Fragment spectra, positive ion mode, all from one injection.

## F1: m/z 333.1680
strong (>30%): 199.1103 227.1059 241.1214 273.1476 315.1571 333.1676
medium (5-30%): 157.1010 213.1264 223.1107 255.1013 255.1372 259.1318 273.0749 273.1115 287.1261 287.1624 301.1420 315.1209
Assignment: Ion formula C19H25O5+; adduct and structure open. Estimated probability 0.99. Observed at 362 s.

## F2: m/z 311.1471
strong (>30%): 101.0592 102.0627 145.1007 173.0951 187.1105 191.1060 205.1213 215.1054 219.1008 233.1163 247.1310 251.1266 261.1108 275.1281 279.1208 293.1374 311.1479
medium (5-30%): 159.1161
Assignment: Ion formula C16H23O6+; adduct and structure open. Estimated probability 1.00. Observed at 365 s.

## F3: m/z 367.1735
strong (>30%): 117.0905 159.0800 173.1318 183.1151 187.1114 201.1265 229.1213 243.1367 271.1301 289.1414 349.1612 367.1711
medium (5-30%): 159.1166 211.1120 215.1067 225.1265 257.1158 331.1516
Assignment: Ion C19H27O7+, likely [M+H]+ of C19H26O7; structure open. Estimated probability 0.92. Observed at 366 s.

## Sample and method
Source given for the study: environmental samples
Instrument: Q Exactive
Run details: setting: Amazon rain-forest soil; extract: solid phase extraction (PPL), methanol; material: soil dissolved organic matter; method: C18 reverse phase, positive mode, Q Exactive
Dataset: Soil DOM
